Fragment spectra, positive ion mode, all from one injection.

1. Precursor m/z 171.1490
55.0548: 0.100 (C4H7+), 72.0449: 0.856 (C3H6NO+ (loss of C6H13N)), 83.0860: 0.251 (C6H11+ (loss of C3H8N2O)), 89.0713: 1.000 (C3H9N2O+ (loss of C6H10)), 94.0609: 0.011, 100.1122: 0.011, 113.1074: 0.012, 142.1463: 0.033, 148.9777: 0.012, 171.1489: 0.872 (C9H19N2O+ (precursor))
Which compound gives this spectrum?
Ion C9H19N2O+, likely [M+H]+ of C9H18N2O; structure open. Retention time: 264 s.
Ranked candidates for C9H18N2O [M+H]+: 0.28 3-Cyclohexyl-1,1-dimethylurea, CN(C)C(=O)NC1CCCCC1; 0.72 other

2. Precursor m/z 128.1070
55.0549: 0.186 (C4H7+ (loss of C3H7NO)), 57.0706: 0.149 (C4H9+ (loss of C3H5NO)), 58.0293: 0.202 (C2H4NO+ (loss of C5H10)), 58.0656: 0.031, 60.0449: 0.120 (C2H6NO+ (loss of C5H8)), 69.0704: 0.111 (C5H9+ (loss of C2H5NO)), 72.0813: 1.000 (C4H10N+ (loss of C3H4O)), 83.0859: 0.112 (C6H11+ (loss of CH3NO)), 86.0965: 0.046 (C5H12N+ (loss of C2H2O)), 94.0965: 0.027, 128.1069: 0.867 (C7H14NO+ (precursor))
What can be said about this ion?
Ion formula C7H14NO+; adduct and structure open. Retention time: 265 s.

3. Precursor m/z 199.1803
55.0549: 0.021, 72.0449: 0.056 (C3H6NO+), 74.0969: 1.000 (C4H12N+), 83.0860: 0.062 (C6H11+), 100.0760: 0.282 (C5H10NO+ (loss of C6H13N)), 117.1023: 0.018, 199.1804: 0.240 (C11H23N2O+ (precursor))
What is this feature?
Ion C11H23N2O+, likely [M+H]+ of C11H22N2O; structure open. Likely class: Organic carbonic acids and derivatives. Retention time: 269 s.
Ranked candidates for C11H22N2O [M+H]+: 0.20 3-cyclohexyl-1,1-diethylurea, CCN(CC)C(=O)NC1CCCCC1; 0.80 other

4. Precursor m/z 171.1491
55.0549: 0.095 (C4H7+), 69.0704: 0.013, 72.0449: 0.916 (C3H6NO+ (loss of C6H13N)), 83.0860: 0.262 (C6H11+ (loss of C3H8N2O)), 89.0713: 1.000 (C3H9N2O+ (loss of C6H10)), 92.0501: 0.015, 93.0527: 0.013, 113.1080: 0.015, 142.1468: 0.046, 148.9765: 0.013, 171.1490: 0.934 (C9H19N2O+ (precursor))
What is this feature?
Ion C9H19N2O+, likely [M+H]+ of C9H18N2O; structure open. Retention time: 269 s.
Ranked candidates for C9H18N2O [M+H]+: 0.28 3-Cyclohexyl-1,1-dimethylurea, CN(C)C(=O)NC1CCCCC1; 0.72 other

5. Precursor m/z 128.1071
55.0548: 0.195 (C4H7+ (loss of C3H7NO)), 57.0706: 0.117 (C4H9+ (loss of C3H5NO)), 58.0294: 0.182 (C2H4NO+ (loss of C5H10)), 60.0451: 0.099 (C2H6NO+ (loss of C5H8)), 69.0705: 0.144 (C5H9+ (loss of C2H5NO)), 72.0813: 1.000 (C4H10N+ (loss of C3H4O)), 83.0859: 0.134 (C6H11+ (loss of CH3NO)), 84.0368: 0.030, 86.0968: 0.062 (C5H12N+ (loss of C2H2O)), 128.1071: 0.946 (C7H14NO+ (precursor))
Best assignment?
Ion formula C7H14NO+; adduct and structure open. Retention time: 270 s.

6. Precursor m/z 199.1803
55.0548: 0.021, 69.0704: 0.018, 72.0449: 0.057 (C3H6NO+), 74.0969: 1.000 (C4H12N+), 83.0860: 0.063 (C6H11+), 100.0760: 0.293 (C5H10NO+ (loss of C6H13N)), 117.1022: 0.014, 199.1803: 0.253 (C11H23N2O+ (precursor))
Best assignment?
Ion C11H23N2O+, likely [M+H]+ of C11H22N2O; structure open. Likely class: Organic carbonic acids and derivatives. Retention time: 274 s.
Ranked candidates for C11H22N2O [M+H]+: 0.20 3-cyclohexyl-1,1-diethylurea, CCN(CC)C(=O)NC1CCCCC1; 0.80 other

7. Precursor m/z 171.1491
55.0548: 0.099 (C4H7+), 72.0449: 0.878 (C3H6NO+ (loss of C6H13N)), 83.0859: 0.269 (C6H11+ (loss of C3H8N2O)), 89.0713: 1.000 (C3H9N2O+ (loss of C6H10)), 93.0581: 0.010, 100.1122: 0.011, 113.1075: 0.016, 142.1462: 0.037, 148.9766: 0.014, 171.1490: 0.905 (C9H19N2O+ (precursor))
What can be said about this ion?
Ion C9H19N2O+, likely [M+H]+ of C9H18N2O; structure open. Retention time: 274 s.
Ranked candidates for C9H18N2O [M+H]+: 0.28 3-Cyclohexyl-1,1-dimethylurea, CN(C)C(=O)NC1CCCCC1; 0.72 other

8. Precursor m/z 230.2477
52.0143: 0.015, 53.0029: 0.029, 55.0548: 0.022, 57.0705: 1.000 (C4H9+), 63.0794: 0.016, 69.0704: 0.039, 71.0861: 0.704 (C5H11+), 83.0860: 0.033, 85.1016: 0.388 (C6H13+), 99.1171: 0.020, 118.0679: 0.015, 230.2477: 0.641 (C14H32NO+ (precursor))
What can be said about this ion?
Ion formula C14H32NO+; adduct and structure open. Retention time: 275 s.

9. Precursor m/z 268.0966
67.0222: 0.011, 68.0732: 0.008, 70.8800: 0.006, 184.1121: 0.111 (C13H14N+ (loss of C3O3)), 212.1069: 0.240 (C14H14NO+ (loss of C2O2)), 240.1013: 0.015 (C15H14NO2+ (loss of CO)), 268.0963: 1.000 (C16H14NO3+ (precursor))
What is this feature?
Ion formula C16H14NO3+; adduct and structure open. Likely class: Coumarins and derivatives. Retention time: 275 s.
Ranked candidates: 0.30 Coumarin 343, O=C(O)c1cc2cc3c4c(c2oc1=O)CCCN4CCC3 as [M+H-H2O]+; 0.04 Cc1cc(=O)oc2c1c(=O)n1c3c(cccc23)CCC1 as [M+H]+; 0.66 other

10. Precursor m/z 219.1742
68.9195: 0.034, 82.9451: 0.051, 95.0490: 0.047 (C6H7O+), 119.0856: 0.047 (C9H11+), 143.8539: 0.028, 149.0948: 0.033, 152.1144: 0.036, 203.1429: 0.240 (C14H19O+ (loss of CH4)), 219.1739: 1.000 (C15H23O+ (precursor))
Best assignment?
Ion formula C15H23O+; adduct and structure open. Retention time: 275 s.
Ranked candidates for C15H24O2 [M+H-H2O]+: 0.30 3,5-Di-tert-butyl-4-hydroxybenzyl alcohol, CC(C)(C)c1cc(CO)cc(C(C)(C)C)c1O; 0.70 other

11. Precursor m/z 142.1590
56.9429: 0.062, 57.0704: 0.093 (C4H9+ (loss of C5H11N)), 59.9308: 0.044, 69.0706: 0.085 (C5H9+ (loss of C4H11N)), 72.9378: 0.088, 86.0968: 1.000 (C5H12N+ (loss of C4H8)), 90.9481: 0.036, 113.9638: 0.178, 118.9677: 0.269, 131.9741: 0.137
Best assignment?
Ion formula C9H20N+; adduct and structure open. Retention time: 275 s.

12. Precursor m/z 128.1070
55.0549: 0.236 (C4H7+ (loss of C3H7NO)), 57.0705: 0.134 (C4H9+ (loss of C3H5NO)), 58.0293: 0.161 (C2H4NO+ (loss of C5H10)), 60.0450: 0.118 (C2H6NO+ (loss of C5H8)), 69.0704: 0.094 (C5H9+ (loss of C2H5NO)), 72.0813: 1.000 (C4H10N+ (loss of C3H4O)), 83.0860: 0.181 (C6H11+ (loss of CH3NO)), 86.0969: 0.070 (C5H12N+ (loss of C2H2O)), 128.1070: 0.890 (C7H14NO+ (precursor))
Annotation?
Ion formula C7H14NO+; adduct and structure open. Retention time: 276 s.

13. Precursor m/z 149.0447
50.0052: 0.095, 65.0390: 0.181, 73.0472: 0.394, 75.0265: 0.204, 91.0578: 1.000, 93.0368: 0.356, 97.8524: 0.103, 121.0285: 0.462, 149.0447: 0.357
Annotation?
Not annotated. Retention time: 279 s.

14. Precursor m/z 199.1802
55.0548: 0.025, 69.0703: 0.016, 72.0449: 0.065 (C3H6NO+), 74.0969: 1.000 (C4H12N+), 83.0859: 0.059 (C6H11+), 100.0760: 0.292 (C5H10NO+ (loss of C6H13N)), 117.1025: 0.019, 199.1803: 0.228 (C11H23N2O+ (precursor))
Identity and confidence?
Ion C11H23N2O+, likely [M+H]+ of C11H22N2O; structure open. Retention time: 279 s.
Ranked candidates for C11H22N2O [M+H]+: 0.20 3-cyclohexyl-1,1-diethylurea, CCN(CC)C(=O)NC1CCCCC1; 0.80 other

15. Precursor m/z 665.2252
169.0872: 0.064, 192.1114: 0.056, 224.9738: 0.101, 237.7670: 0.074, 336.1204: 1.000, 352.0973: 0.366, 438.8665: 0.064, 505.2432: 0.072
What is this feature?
Not annotated. Retention time: 279 s.

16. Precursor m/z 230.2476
53.0028: 0.020, 55.0549: 0.016, 57.0705: 1.000 (C4H9+), 69.0704: 0.025, 71.0861: 0.686 (C5H11+), 83.0857: 0.010, 85.1016: 0.402 (C6H13+), 87.0020: 0.012, 225.0457: 0.018, 230.2476: 0.650 (C14H32NO+ (precursor))
What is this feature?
Ion formula C14H32NO+; adduct and structure open. Retention time: 280 s.

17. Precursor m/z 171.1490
55.0549: 0.105 (C4H7+), 72.0449: 0.887 (C3H6NO+ (loss of C6H13N)), 83.0860: 0.247 (C6H11+ (loss of C3H8N2O)), 89.0713: 1.000 (C3H9N2O+ (loss of C6H10)), 92.0499: 0.010, 100.1120: 0.011, 113.1070: 0.012, 142.1463: 0.027, 148.9770: 0.019, 171.1490: 0.886 (C9H19N2O+ (precursor))
Best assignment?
Ion C9H19N2O+, likely [M+H]+ of C9H18N2O; structure open. Retention time: 280 s.
Ranked candidates for C9H18N2O [M+H]+: 0.28 3-Cyclohexyl-1,1-dimethylurea, CN(C)C(=O)NC1CCCCC1; 0.72 other

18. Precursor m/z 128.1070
55.0549: 0.235 (C4H7+ (loss of C3H7NO)), 57.0705: 0.115 (C4H9+ (loss of C3H5NO)), 58.0294: 0.205 (C2H4NO+ (loss of C5H10)), 60.0450: 0.115 (C2H6NO+ (loss of C5H8)), 69.0704: 0.098 (C5H9+ (loss of C2H5NO)), 71.0944: 0.030, 72.0813: 1.000 (C4H10N+ (loss of C3H4O)), 83.0858: 0.131 (C6H11+ (loss of CH3NO)), 86.0968: 0.078 (C5H12N+ (loss of C2H2O)), 128.1070: 0.812 (C7H14NO+ (precursor))
What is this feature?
Ion formula C7H14NO+; adduct and structure open. Retention time: 282 s.

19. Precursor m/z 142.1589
56.9429: 0.091, 57.0705: 0.074 (C4H9+ (loss of C5H11N)), 59.9309: 0.076, 60.0449: 0.077, 69.0703: 0.135 (C5H9+ (loss of C4H11N)), 72.9376: 0.144, 83.0862: 0.051 (C6H11+ (loss of C3H9N)), 86.0968: 1.000 (C5H12N+ (loss of C4H8)), 90.9479: 0.043, 113.9638: 0.184, 118.9676: 0.237, 131.9742: 0.118, 142.1580: 0.053 (C9H20N+ (precursor))
Identity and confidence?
Ion formula C9H20N+; adduct and structure open. Retention time: 283 s.

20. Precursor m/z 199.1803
55.0548: 0.015, 69.0706: 0.011, 72.0449: 0.066 (C3H6NO+), 74.0969: 1.000 (C4H12N+), 83.0860: 0.055 (C6H11+), 100.0760: 0.310 (C5H10NO+ (loss of C6H13N)), 117.1022: 0.023, 199.1803: 0.270 (C11H23N2O+ (precursor))
Identity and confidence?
Ion C11H23N2O+, likely [M+H]+ of C11H22N2O; structure open. Likely class: Organic carbonic acids and derivatives. Retention time: 284 s.
Ranked candidates for C11H22N2O [M+H]+: 0.20 3-cyclohexyl-1,1-diethylurea, CCN(CC)C(=O)NC1CCCCC1; 0.80 other

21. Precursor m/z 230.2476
53.0028: 0.012, 55.0253: 0.011, 55.0548: 0.017, 55.0797: 0.011, 57.0705: 1.000 (C4H9+), 69.0705: 0.026, 71.0860: 0.675 (C5H11+), 83.0859: 0.023, 85.1016: 0.327 (C6H13+), 88.8874: 0.012, 130.1405: 0.013, 130.8730: 0.013, 204.2336: 0.011, 224.0295: 0.024, 230.2475: 0.591 (C14H32NO+ (precursor))
Annotation?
Ion formula C14H32NO+; adduct and structure open. Retention time: 285 s.

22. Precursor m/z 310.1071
185.9022: 0.046, 210.0553: 0.094 (C13H8NO2+), 238.0861: 0.683 (C15H12NO2+ (loss of C3H4O2)), 261.0219: 0.050, 282.0756: 0.490 (C16H12NO4+ (loss of C2H4)), 310.1062: 1.000 (C18H16NO4+ (precursor))
What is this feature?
Ion formula C18H16NO4+; adduct and structure open. Retention time: 285 s.
Ranked candidates for C18H15NO4 [M+H]+: 0.04 ethyl 4-(1,3-dioxo-4H-isoquinolin-2-yl)benzoate, CCOC(=O)c1ccc(N2C(=O)Cc3ccccc3C2=O)cc1; 0.03 ethyl 2-(4-hydroxyphenyl)-4-oxoquinoline-1-carboxylate, CCOC(=O)n1c(-c2ccc(O)cc2)cc(=O)c2ccccc21; 0.03 ethyl N-(2-oxo-3-phenylchromen-7-yl)carbamate, CCOC(=O)Nc1ccc2cc(-c3ccccc3)c(=O)oc2c1; 0.90 other

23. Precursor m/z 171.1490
55.0549: 0.097 (C4H7+), 72.0449: 0.900 (C3H6NO+ (loss of C6H13N)), 83.0860: 0.248 (C6H11+ (loss of C3H8N2O)), 89.0713: 1.000 (C3H9N2O+ (loss of C6H10)), 142.1464: 0.032, 148.9772: 0.013, 171.1490: 0.910 (C9H19N2O+ (precursor))
Annotation?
Ion C9H19N2O+, likely [M+H]+ of C9H18N2O; structure open. Retention time: 285 s.
Ranked candidates for C9H18N2O [M+H]+: 0.28 3-Cyclohexyl-1,1-dimethylurea, CN(C)C(=O)NC1CCCCC1; 0.72 other

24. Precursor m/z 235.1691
57.0705: 0.388 (C4H9+), 91.9429: 0.036, 154.0428: 0.038, 179.1066: 0.330 (C11H15O2+ (loss of C4H8)), 224.9756: 0.091, 235.1690: 1.000 (C15H23O2+ (precursor))
Best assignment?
Ion C15H23O2+, likely [M+H]+ of C15H22O2; structure open. Retention time: 286 s.
Ranked candidates for C15H22O2 [M+H]+: 0.38 3,5-Ditert-butyl-4-hydroxybenzaldehyde, CC(C)(C)c1cc(C=O)cc(C(C)(C)C)c1O; 0.06 3,5-Di-tert-butylsalicylaldehyde, CC(C)(C)c1cc(C=O)c(O)c(C(C)(C)C)c1; 0.56 other

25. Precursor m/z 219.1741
69.0341: 0.043 (C4H5O+), 95.0497: 0.037 (C6H7O+), 116.0863: 0.029, 138.8408: 0.031, 141.0007: 0.033, 203.1433: 0.235 (C14H19O+ (loss of CH4)), 206.0099: 0.029, 219.1740: 1.000 (C15H23O+ (precursor))
What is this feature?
Ion formula C15H23O+; adduct and structure open. Retention time: 287 s.

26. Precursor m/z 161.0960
88.0216: 0.161, 89.0718: 0.049, 91.0544: 0.173 (C7H7+ (loss of C4H6O)), 91.9231: 0.051, 105.0700: 0.069 (C8H9+ (loss of C3H4O)), 119.0852: 0.146 (C9H11+ (loss of C2H2O)), 133.0647: 1.000 (C9H9O+ (loss of C2H4)), 133.1010: 0.121 (C10H13+ (loss of CO)), 137.9867: 0.113, 161.0959: 0.980 (C11H13O+ (precursor))
Annotation?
Ion formula C11H13O+; adduct and structure open. Retention time: 287 s.

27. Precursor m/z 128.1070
55.0548: 0.153 (C4H7+ (loss of C3H7NO)), 57.0704: 0.106 (C4H9+ (loss of C3H5NO)), 58.0293: 0.169 (C2H4NO+ (loss of C5H10)), 58.0654: 0.043 (C3H8N+ (loss of C4H6O)), 60.0449: 0.106 (C2H6NO+ (loss of C5H8)), 69.0701: 0.115 (C5H9+ (loss of C2H5NO)), 72.0813: 1.000 (C4H10N+ (loss of C3H4O)), 83.0858: 0.164 (C6H11+ (loss of CH3NO)), 86.0965: 0.049 (C5H12N+ (loss of C2H2O)), 87.9296: 0.032, 99.8626: 0.030, 128.1069: 0.842 (C7H14NO+ (precursor))
Identity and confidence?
Ion formula C7H14NO+; adduct and structure open. Retention time: 288 s.

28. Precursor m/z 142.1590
56.9428: 0.049, 57.0704: 0.130 (C4H9+ (loss of C5H11N)), 59.9306: 0.067, 60.0448: 0.070, 69.0703: 0.101 (C5H9+ (loss of C4H11N)), 72.9374: 0.105, 86.0968: 1.000 (C5H12N+ (loss of C4H8)), 113.9639: 0.196, 118.9677: 0.299, 131.9736: 0.141, 142.1588: 0.083 (C9H20N+ (precursor))
Best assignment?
Ion formula C9H20N+; adduct and structure open. Retention time: 288 s.

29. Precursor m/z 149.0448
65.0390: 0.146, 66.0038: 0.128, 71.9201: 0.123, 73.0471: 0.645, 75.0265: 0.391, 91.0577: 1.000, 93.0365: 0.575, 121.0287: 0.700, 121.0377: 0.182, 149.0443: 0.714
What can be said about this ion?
Not annotated. Retention time: 289 s.

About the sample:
Mass spectrometer: Q Exactive HF
Preparation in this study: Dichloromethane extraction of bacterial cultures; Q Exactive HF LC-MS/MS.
Run type: pooled QC
Dataset: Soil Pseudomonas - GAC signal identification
